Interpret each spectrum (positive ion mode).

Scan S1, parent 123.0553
67.054	2	C5H7+ (loss of CN2O)
80.049	15	C5H6N+ (loss of HNCO)
81.070	2
81.899	1
95.049	1
95.060	1	C5H7N2+ (loss of CO)
95.085	1
96.044	12	C5H6NO+ (loss of HCN)
106.073	2
123.055	100	C6H7N2O+ (precursor)
C6H6N2O, seen as [M+H]+; assigned to Nicotinamide, NC(=O)c1cccnc1. Observed at 70 s.
Candidates for C6H6N2O [M+H]+, with the chance of each: Nicotinamide, NC(=O)c1cccnc1 (0.91) | other (0.09)

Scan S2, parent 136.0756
53.939	4
54.018	2
55.935	7
69.938	3
94.029	3
94.040	3
94.065	16	C6H8N+ (loss of C2H2O)
105.070	14
108.081	3
108.935	3
118.065	100	C8H8N+ (loss of H2O)
119.035	8
119.049	6	C8H7O+ (loss of NH3)
126.954	4
136.076	68	C8H10NO+ (precursor)
The ion is C8H10NO+. Possibly formed in the source. Observed at 71 s.

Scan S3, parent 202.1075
67.054	8	C5H7+ (loss of C4H9NO4)
70.029	10	C3H4NO+ (loss of C6H12O3)
70.065	27	C4H8N+ (loss of C5H8O4)
71.068	6
73.028	9	C3H5O2+ (loss of C6H11NO2)
85.064	6	C5H9O+ (loss of C4H7NO3)
95.049	11	C6H7O+ (loss of C3H9NO3)
98.024	21	C4H4NO2+ (loss of C5H12O2)
100.039	11	C4H6NO2+ (loss of C5H10O2)
109.028	6	C6H5O2+ (loss of C3H11NO2)
116.034	14	C4H6NO3+ (loss of C5H10O)
124.076	21	C7H10NO+ (loss of C2H6O3)
127.039	8	C6H7O3+ (loss of C3H9NO)
141.066	18
142.086	29	C7H12NO2+ (loss of C2H4O2)
170.092	11
184.097	17	C9H14NO3+ (loss of H2O)
202.106	100	C9H16NO4+ (precursor)
The ion is C9H16NO4+. Observed at 72 s.

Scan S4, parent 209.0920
74.024	22	C2H4NO2+ (loss of C8H9NO)
88.039	3	C3H6NO2+ (loss of C7H7NO)
91.067	3
92.049	2
94.065	100	C6H8N+ (loss of C4H5NO3)
99.008	11	C4H3O3+ (loss of C6H10N2)
104.049	6	C7H6N+ (loss of C3H7NO3)
118.065	34	C8H8N+ (loss of C2H5NO3)
120.044	33	C7H6NO+ (loss of C3H7NO2)
132.044	12	C8H6NO+ (loss of C2H7NO2)
136.076	38	C8H10NO+ (loss of C2H3NO2)
146.060	69	C9H8NO+ (loss of CH5NO2)
150.055	19	C8H8NO2+ (loss of C2H5NO)
163.087	7	C9H11N2O+ (loss of CH2O2)
164.070	6	C9H10NO2+ (loss of CH3NO)
174.055	31	C10H8NO2+ (loss of H2O + NH3)
192.065	51	C10H10NO3+ (loss of NH3)
209.092	6	C10H13N2O3+ (precursor)
[M+H]+, C10H12N2O3, C(N)(CC(=O)c1ccccc1N)C(=O)O, Kynurenine [level 2]. Observed at 72 s.

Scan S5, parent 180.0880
86.035	3
95.060	3	C5H7N2+ (loss of C2H3N3O)
107.024	4	C5H3N2O+ (loss of C2H7N3)
110.071	6	C5H8N3+ (loss of C2H2N2O)
116.972	3
121.065	4
125.035	13
134.096	5
135.067	13	C6H7N4+ (loss of CH3NO)
138.066	6	C6H8N3O+ (loss of CH2N2)
139.061	7	C5H7N4O+ (loss of C2H3N)
149.046	10	C6H5N4O+ (loss of CH5N)
151.061	12	C6H7N4O+ (loss of CH3N)
152.056	8	C5H6N5O+ (loss of C2H4)
152.093	6	C6H10N5+ (loss of CO)
163.061	4	C7H7N4O+ (loss of NH3)
165.065	5	C6H7N5O+•
180.088	100	C7H10N5O+ (precursor)
The ion is C7H10N5O+. Observed at 72 s.

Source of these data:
Species: Mus musculus
MS platform: Q Exactive
Study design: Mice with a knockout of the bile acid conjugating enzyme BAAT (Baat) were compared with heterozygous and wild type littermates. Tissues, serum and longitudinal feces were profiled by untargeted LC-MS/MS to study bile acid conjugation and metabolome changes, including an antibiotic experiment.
Run details: material: liver; extract: 70% methanol
Dataset: BAAT knockout mouse metabolome
Tags: Mouse, bile acid, BAAT
Accession: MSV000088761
